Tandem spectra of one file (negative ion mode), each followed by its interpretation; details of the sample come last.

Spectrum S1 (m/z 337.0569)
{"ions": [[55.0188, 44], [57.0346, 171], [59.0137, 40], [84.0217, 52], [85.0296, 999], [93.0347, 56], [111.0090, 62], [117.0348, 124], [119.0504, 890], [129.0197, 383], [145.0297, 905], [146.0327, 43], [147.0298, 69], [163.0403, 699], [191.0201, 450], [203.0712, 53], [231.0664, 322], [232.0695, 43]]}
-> Composition C15H13O9-; not identified further. Energy setting: 27.5.
Annotated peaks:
55.0188: C3H3O-
57.0346: C3H5O-
59.0137: C2H3O2-
85.0296: C4H5O2-
93.0347: C6H5O-
111.0090: C5H3O3-
117.0348: C8H5O-
119.0504: C8H7O-
129.0197: C5H5O4-
145.0297: C9H5O2- (C6H8O7 lost)
147.0298: C5H7O5- (C10H6O4 lost)
163.0403: C9H7O3- (C6H6O6 lost)
191.0201: C6H7O7- (C9H6O2 lost)
203.0712: C12H11O3- (C3H2O6 lost)
231.0664: C13H11O4- (C2H2O5 lost)

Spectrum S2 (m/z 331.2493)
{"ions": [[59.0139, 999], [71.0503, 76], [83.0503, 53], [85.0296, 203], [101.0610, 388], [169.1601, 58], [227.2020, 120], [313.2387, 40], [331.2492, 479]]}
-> C18H35O5-; most likely C18H36O5 as [M-H]-. No structure assigned. Likely class: Fatty Acyls. Energy setting: 27.5.
Annotated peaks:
59.0139: C2H3O2-
71.0503: C4H7O-
83.0503: C5H7O-
85.0296: C4H5O2-
101.0610: C5H9O2-
169.1601: C11H21O- (C7H14O4 lost)
227.2020: C14H27O2- (C4H8O3 lost)
313.2387: C18H33O4- (H2O lost)
331.2492: C18H35O5- precursor

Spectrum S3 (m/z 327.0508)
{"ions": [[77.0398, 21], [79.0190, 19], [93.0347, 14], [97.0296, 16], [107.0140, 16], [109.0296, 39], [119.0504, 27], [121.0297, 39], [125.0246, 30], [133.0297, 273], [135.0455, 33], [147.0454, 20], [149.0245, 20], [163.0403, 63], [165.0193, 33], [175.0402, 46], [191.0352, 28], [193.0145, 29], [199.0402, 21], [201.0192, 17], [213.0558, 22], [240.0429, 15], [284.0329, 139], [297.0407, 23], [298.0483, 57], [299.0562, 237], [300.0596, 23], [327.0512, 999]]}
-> C17H11O7-; most likely C17H12O7 as [M-H]-. No structure assigned. Energy setting: 27.5.
Annotated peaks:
77.0398: C6H5-
79.0190: C5H3O-
93.0347: C6H5O-
97.0296: C5H5O2-
109.0296: C6H5O2-
121.0297: C7H5O2-
125.0246: C6H5O3-
133.0297: C8H5O2- (C9H6O5 lost)
147.0454: C9H7O2- (C8H4O5 lost)
149.0245: C8H5O3- (C9H6O4 lost)
163.0403: C9H7O3- (C8H4O4 lost)
165.0193: C8H5O4- (C9H6O3 lost)
175.0402: C10H7O3- (C7H4O4 lost)
191.0352: C10H7O4- (C7H4O3 lost)
193.0145: C9H5O5- (C8H6O2 lost)
199.0402: C12H7O3- (C5H4O4 lost)
213.0558: C13H9O3- (C4H2O4 lost)
284.0329: C15H8O6-•
297.0407: C16H9O6- (CH2O lost)
298.0483: C16H10O6-•
299.0562: C16H11O6- (CO lost)
327.0512: C17H11O7- precursor

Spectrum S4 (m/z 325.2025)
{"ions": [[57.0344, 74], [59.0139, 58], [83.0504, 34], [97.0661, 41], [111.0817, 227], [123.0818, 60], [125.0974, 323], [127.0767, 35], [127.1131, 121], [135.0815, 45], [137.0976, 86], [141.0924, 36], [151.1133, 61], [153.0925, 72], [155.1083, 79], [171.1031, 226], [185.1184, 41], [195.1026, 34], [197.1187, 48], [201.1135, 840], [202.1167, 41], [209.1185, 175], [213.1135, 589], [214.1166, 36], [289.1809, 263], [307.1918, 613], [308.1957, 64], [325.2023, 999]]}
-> Composition C18H29O5-; not identified further. Energy setting: 27.5.
Annotated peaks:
57.0344: C3H5O-
59.0139: C2H3O2-
83.0504: C5H7O-
97.0661: C6H9O-
111.0817: C7H11O-
123.0818: C8H11O-
125.0974: C8H13O-
127.0767: C7H11O2- (C11H18O3 lost)
127.1131: C8H15O- (C10H14O4 lost)
135.0815: C9H11O- (C9H18O4 lost)
137.0976: C9H13O- (C9H16O4 lost)
141.0924: C8H13O2- (C10H16O3 lost)
151.1133: C10H15O- (C8H14O4 lost)
153.0925: C9H13O2- (C9H16O3 lost)
155.1083: C9H15O2- (C9H14O3 lost)
171.1031: C9H15O3- (C9H14O2 lost)
185.1184: C10H17O3- (C8H12O2 lost)
195.1026: C11H15O3- (C7H14O2 lost)
197.1187: C11H17O3- (C7H12O2 lost)
201.1135: C10H17O4- (C8H12O lost)
209.1185: C12H17O3- (C6H12O2 lost)
213.1135: C11H17O4- (C7H12O lost)
289.1809: C18H25O3- (2 H2O lost)
307.1918: C18H27O4- (H2O lost)
325.2023: C18H29O5- precursor

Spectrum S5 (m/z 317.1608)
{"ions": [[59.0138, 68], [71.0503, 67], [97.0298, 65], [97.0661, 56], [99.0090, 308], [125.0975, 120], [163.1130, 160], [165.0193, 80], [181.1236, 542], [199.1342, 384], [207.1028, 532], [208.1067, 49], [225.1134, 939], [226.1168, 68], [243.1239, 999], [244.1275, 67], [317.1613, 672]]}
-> Composition C15H25O7-; not identified further. Energy setting: 27.5.
Annotated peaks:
59.0138: C2H3O2-
71.0503: C4H7O-
97.0298: C5H5O2-
97.0661: C6H9O-
99.0090: C4H3O3-
125.0975: C8H13O- (C7H12O6 lost)
163.1130: C11H15O- (C4H10O6 lost)
165.0193: C8H5O4- (C7H20O3 lost)
181.1236: C11H17O2- (C4H8O5 lost)
199.1342: C11H19O3- (C4H6O4 lost)
207.1028: C12H15O3- (C3H10O4 lost)
225.1134: C12H17O4- (C3H8O3 lost)
243.1239: C12H19O5- (C3H6O2 lost)
317.1613: C15H25O7- precursor

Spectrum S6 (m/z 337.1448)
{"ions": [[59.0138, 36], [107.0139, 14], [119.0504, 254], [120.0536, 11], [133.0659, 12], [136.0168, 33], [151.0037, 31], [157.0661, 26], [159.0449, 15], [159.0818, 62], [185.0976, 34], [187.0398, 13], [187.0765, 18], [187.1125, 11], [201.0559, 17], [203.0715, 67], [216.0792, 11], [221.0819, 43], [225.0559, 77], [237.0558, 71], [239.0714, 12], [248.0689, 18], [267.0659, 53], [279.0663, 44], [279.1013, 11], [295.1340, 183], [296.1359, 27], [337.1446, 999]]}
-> C21H21O4-; most likely C21H22O4 as [M-H]-. No structure assigned. Energy setting: 27.5.
Ranked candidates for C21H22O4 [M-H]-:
Lespeflorin A2, COc1ccc(C2CC(=O)c3ccc(O)c(CC=C(C)C)c3O2)cc1 13%
none of these 87%
Annotated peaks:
59.0138: C2H3O2-
119.0504: C8H7O-
133.0659: C9H9O-
136.0168: C7H4O3-•
157.0661: C11H9O- (C10H12O3 lost)
159.0449: C10H7O2- (C11H14O2 lost)
159.0818: C11H11O- (C10H10O3 lost)
185.0976: C13H13O- (C8H8O3 lost)
187.0398: C11H7O3- (C10H14O lost)
187.0765: C12H11O2- (C9H10O2 lost)
187.1125: C13H15O- (C8H6O3 lost)
201.0559: C12H9O3- (C9H12O lost)
203.0715: C12H11O3- (C9H10O lost)
221.0819: C12H13O4- (C9H8 lost)
225.0559: C14H9O3- (C7H12O lost)
237.0558: C15H9O3- (C6H12O lost)
239.0714: C15H11O3- (C6H10O lost)
267.0659: C16H11O4- (C5H10 lost)
279.0663: C17H11O4- (C4H10 lost)
295.1340: C19H19O3- (C2H2O lost)
337.1446: C21H21O4- precursor

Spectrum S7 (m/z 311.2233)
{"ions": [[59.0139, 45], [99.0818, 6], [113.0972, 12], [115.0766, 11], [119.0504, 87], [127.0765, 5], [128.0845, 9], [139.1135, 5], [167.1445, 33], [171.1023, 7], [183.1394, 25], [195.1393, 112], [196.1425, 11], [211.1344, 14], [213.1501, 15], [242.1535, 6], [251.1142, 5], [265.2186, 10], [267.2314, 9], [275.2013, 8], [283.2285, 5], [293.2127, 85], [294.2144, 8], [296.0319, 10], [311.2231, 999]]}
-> Composition C18H31O4-; not identified further. Energy setting: 27.5.
Annotated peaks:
59.0139: C2H3O2-
99.0818: C6H11O-
113.0972: C7H13O- (C11H18O3 lost)
115.0766: C6H11O2- (C12H20O2 lost)
119.0504: C8H7O- (C10H24O3 lost)
127.0765: C7H11O2- (C11H20O2 lost)
139.1135: C9H15O- (C9H16O3 lost)
167.1445: C11H19O- (C7H12O3 lost)
171.1023: C9H15O3- (C9H16O lost)
183.1394: C11H19O2- (C7H12O2 lost)
195.1393: C12H19O2- (C6H12O2 lost)
211.1344: C12H19O3- (C6H12O lost)
213.1501: C12H21O3- (C6H10O lost)
265.2186: C17H29O2- (CH2O2 lost)
275.2013: C18H27O2- (2 H2O lost)
283.2285: C17H31O3- (CO lost)
293.2127: C18H29O3- (H2O lost)
311.2231: C18H31O4- precursor

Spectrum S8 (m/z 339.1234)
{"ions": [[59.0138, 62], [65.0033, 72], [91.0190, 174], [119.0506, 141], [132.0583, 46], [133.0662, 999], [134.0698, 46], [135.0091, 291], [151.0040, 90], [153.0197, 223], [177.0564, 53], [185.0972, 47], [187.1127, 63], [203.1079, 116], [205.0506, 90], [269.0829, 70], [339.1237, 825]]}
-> C20H19O5-; most likely C20H20O5 as [M-H]-. No structure assigned. Energy setting: 27.5.
Annotated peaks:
59.0138: C2H3O2-
65.0033: C4HO-
119.0506: C8H7O-
133.0662: C9H9O-
153.0197: C7H5O4- (C13H14O lost)
177.0564: C10H9O3- (C10H10O2 lost)
185.0972: C13H13O- (C7H6O4 lost)
187.1127: C13H15O- (C7H4O4 lost)
203.1079: C13H15O2- (C7H4O3 lost)
205.0506: C11H9O4- (C9H10O lost)
269.0829: C16H13O4- (C4H6O lost)
339.1237: C20H19O5- precursor

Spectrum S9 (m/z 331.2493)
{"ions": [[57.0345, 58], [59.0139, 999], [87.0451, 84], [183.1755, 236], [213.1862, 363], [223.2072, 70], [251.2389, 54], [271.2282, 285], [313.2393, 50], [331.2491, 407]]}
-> Composition C18H35O5-; not identified further. Likely class: Fatty Acyls. Energy setting: 27.5.
Annotated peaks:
57.0345: C3H5O-
59.0139: C2H3O2-
87.0451: C4H7O2-
183.1755: C12H23O- (C6H12O4 lost)
213.1862: C13H25O2- (C5H10O3 lost)
223.2072: C15H27O- (C3H8O4 lost)
251.2389: C17H31O- (CH4O4 lost)
271.2282: C16H31O3- (C2H4O2 lost)
313.2393: C18H33O4- (H2O lost)
331.2491: C18H35O5- precursor

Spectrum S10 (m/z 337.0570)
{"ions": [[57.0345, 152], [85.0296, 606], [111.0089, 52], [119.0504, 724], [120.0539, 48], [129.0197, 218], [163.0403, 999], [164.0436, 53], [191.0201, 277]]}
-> C15H13O9-; most likely C15H14O9 as [M-H]-. No structure assigned. Energy setting: 27.5.
Ranked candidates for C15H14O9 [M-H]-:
O=C(C=Cc1ccc(O)cc1)OC(C(=O)O)C1OC(=O)C(O)C1O (in silico) 7%
O=C(O)CC(C(=O)O)C(OC(=O)C=Cc1ccc(O)cc1)C(=O)O 4%
O=C(O)CC(CC(=O)O)(OC(=O)C=Cc1ccc(O)cc1)C(=O)O (in silico) 4%
none of these 85%
Annotated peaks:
57.0345: C3H5O-
85.0296: C4H5O2-
111.0089: C5H3O3-
119.0504: C8H7O-
129.0197: C5H5O4-
163.0403: C9H7O3- (C6H6O6 lost)
191.0201: C6H7O7- (C9H6O2 lost)

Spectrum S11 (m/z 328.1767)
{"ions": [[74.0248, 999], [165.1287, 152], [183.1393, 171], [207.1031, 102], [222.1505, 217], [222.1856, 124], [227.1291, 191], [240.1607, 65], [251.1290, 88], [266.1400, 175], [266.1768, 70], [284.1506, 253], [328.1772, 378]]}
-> C16H26NO6-; most likely C16H27NO6 as [M-H]-. No structure assigned. Energy setting: 27.5.
Ranked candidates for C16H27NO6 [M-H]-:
CC(O)C(NC(=O)CCCCCCCC1CCC(=O)O1)C(=O)O (in silico) 11%
none of these 89%
Annotated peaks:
74.0248: C2H4NO2-
165.1287: C11H17O- (C5H9NO5 lost)
183.1393: C11H19O2- (C5H7NO4 lost)
207.1031: C12H15O3- (C4H11NO3 lost)
222.1505: C13H20NO2- (C3H6O4 lost)
227.1291: C12H19O4- (C4H7NO2 lost)
240.1607: C13H22NO3- (C3H4O3 lost)
251.1290: C14H19O4- (C2H7NO2 lost)
266.1400: C14H20NO4- (C2H6O2 lost)
266.1768: C15H24NO3- (CH2O3 lost)
284.1506: C14H22NO5- (C2H4O lost)
328.1772: C16H26NO6- precursor

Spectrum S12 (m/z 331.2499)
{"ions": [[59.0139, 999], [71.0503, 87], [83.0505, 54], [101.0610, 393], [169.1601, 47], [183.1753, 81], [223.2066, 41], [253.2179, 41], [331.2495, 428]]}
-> C18H35O5-; most likely C18H36O5 as [M-H]-. No structure assigned. Likely class: Fatty Acyls. Energy setting: 27.5.
Annotated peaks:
59.0139: C2H3O2-
71.0503: C4H7O-
83.0505: C5H7O-
101.0610: C5H9O2-
169.1601: C11H21O- (C7H14O4 lost)
183.1753: C12H23O- (C6H12O4 lost)
223.2066: C15H27O- (C3H8O4 lost)
253.2179: C16H29O2- (C2H6O3 lost)
331.2495: C18H35O5- precursor

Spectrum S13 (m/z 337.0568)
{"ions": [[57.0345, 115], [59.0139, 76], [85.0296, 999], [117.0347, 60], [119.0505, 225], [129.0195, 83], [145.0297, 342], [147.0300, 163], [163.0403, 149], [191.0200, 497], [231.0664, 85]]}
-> Composition C15H13O9-; not identified further. Energy setting: 27.5.
Annotated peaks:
57.0345: C3H5O-
59.0139: C2H3O2-
85.0296: C4H5O2-
117.0347: C8H5O-
119.0505: C8H7O-
129.0195: C5H5O4-
145.0297: C9H5O2- (C6H8O7 lost)
147.0300: C5H7O5- (C10H6O4 lost)
163.0403: C9H7O3- (C6H6O6 lost)
191.0200: C6H7O7- (C9H6O2 lost)
231.0664: C13H11O4- (C2H2O5 lost)

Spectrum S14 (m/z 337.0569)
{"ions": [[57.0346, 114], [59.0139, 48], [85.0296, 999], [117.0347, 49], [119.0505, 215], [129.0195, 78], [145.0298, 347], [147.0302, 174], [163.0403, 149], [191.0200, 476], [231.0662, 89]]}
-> Composition C15H13O9-; not identified further. Energy setting: 27.5.
Annotated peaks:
57.0346: C3H5O-
59.0139: C2H3O2-
85.0296: C4H5O2-
117.0347: C8H5O-
119.0505: C8H7O-
129.0195: C5H5O4-
145.0298: C9H5O2- (C6H8O7 lost)
147.0302: C5H7O5- (C10H6O4 lost)
163.0403: C9H7O3- (C6H6O6 lost)
191.0200: C6H7O7- (C9H6O2 lost)
231.0662: C13H11O4- (C2H2O5 lost)

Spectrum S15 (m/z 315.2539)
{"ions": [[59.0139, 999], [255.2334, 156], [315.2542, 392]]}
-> Composition C18H35O4-; not identified further. Energy setting: 27.5.
Annotated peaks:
59.0139: C2H3O2-
255.2334: C16H31O2- (C2H4O2 lost)
315.2542: C18H35O4- precursor

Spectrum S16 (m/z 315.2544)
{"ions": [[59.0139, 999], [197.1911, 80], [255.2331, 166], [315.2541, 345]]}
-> Composition C18H35O4-; not identified further. Energy setting: 27.5.
Annotated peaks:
59.0139: C2H3O2-
197.1911: C13H25O- (C5H10O3 lost)
255.2331: C16H31O2- (C2H4O2 lost)
315.2541: C18H35O4- precursor

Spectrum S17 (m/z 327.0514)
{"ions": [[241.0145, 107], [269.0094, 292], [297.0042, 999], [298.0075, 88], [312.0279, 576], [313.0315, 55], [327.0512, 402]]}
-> C17H11O7-; most likely C17H12O7 as [M-H]-. No structure assigned. Energy setting: 27.5.
Ranked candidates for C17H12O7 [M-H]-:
COc1cc2c(cc1O)oc1oc3cc(O)cc(OC)c3c(=O)c12 16%
COc1cc2oc(=O)c3c4cc(OC)c(O)cc4oc3c2cc1O 10%
C=c1oc2c(OC)c(O)cc3c(O)oc4c(OC)c(=O)cc1c4c32 8%
COc1ccc2c(oc(=O)c3c4cc(O)c(O)cc4oc23)c1OC 7%
none of these 59%

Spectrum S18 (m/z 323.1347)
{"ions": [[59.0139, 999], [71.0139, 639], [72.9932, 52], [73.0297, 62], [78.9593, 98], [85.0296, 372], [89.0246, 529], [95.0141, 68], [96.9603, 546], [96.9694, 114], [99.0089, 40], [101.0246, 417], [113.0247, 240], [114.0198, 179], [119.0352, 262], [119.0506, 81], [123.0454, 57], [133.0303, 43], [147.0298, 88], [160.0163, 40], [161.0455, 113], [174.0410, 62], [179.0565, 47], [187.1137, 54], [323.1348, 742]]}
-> C13H23O9-; most likely C13H24O9 as [M-H]-. No structure assigned. Energy setting: 27.5.
Annotated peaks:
59.0139: C2H3O2-
71.0139: C3H3O2-
72.9932: C2HO3-
73.0297: C3H5O2-
85.0296: C4H5O2-
89.0246: C3H5O3-
95.0141: C5H3O2-
99.0089: C4H3O3-
101.0246: C4H5O3-
113.0247: C5H5O3-
119.0352: C4H7O4-
119.0506: C8H7O-
123.0454: C7H7O2-
133.0303: C8H5O2- (C5H18O7 lost)
147.0298: C5H7O5- (C8H16O4 lost)
161.0455: C6H9O5- (C7H14O4 lost)
179.0565: C6H11O6- (C7H12O3 lost)
323.1348: C13H23O9- precursor

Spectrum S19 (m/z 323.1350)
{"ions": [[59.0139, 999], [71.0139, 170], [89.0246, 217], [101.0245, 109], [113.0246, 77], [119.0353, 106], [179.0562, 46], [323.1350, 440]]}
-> Composition C13H23O9-; not identified further. Energy setting: 27.5.
Annotated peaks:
59.0139: C2H3O2-
71.0139: C3H3O2-
89.0246: C3H5O3-
101.0245: C4H5O3-
113.0246: C5H5O3-
119.0353: C4H7O4-
179.0562: C6H11O6- (C7H12O3 lost)
323.1350: C13H23O9- precursor

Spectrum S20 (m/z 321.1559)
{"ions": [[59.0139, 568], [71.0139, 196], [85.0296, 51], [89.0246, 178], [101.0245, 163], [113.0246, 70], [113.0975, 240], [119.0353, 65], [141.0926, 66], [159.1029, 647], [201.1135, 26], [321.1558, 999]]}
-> Composition C14H25O8-; not identified further. Energy setting: 27.5.
Annotated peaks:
59.0139: C2H3O2-
71.0139: C3H3O2-
85.0296: C4H5O2-
89.0246: C3H5O3-
101.0245: C4H5O3-
113.0246: C5H5O3-
113.0975: C7H13O-
119.0353: C4H7O4-
141.0926: C8H13O2- (C6H12O6 lost)
159.1029: C8H15O3- (C6H10O5 lost)
201.1135: C10H17O4- (C4H8O4 lost)
321.1558: C14H25O8- precursor

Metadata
Species named by the depositors: Rhynchosia volubilis
Acquired on: Q Exactive
Title: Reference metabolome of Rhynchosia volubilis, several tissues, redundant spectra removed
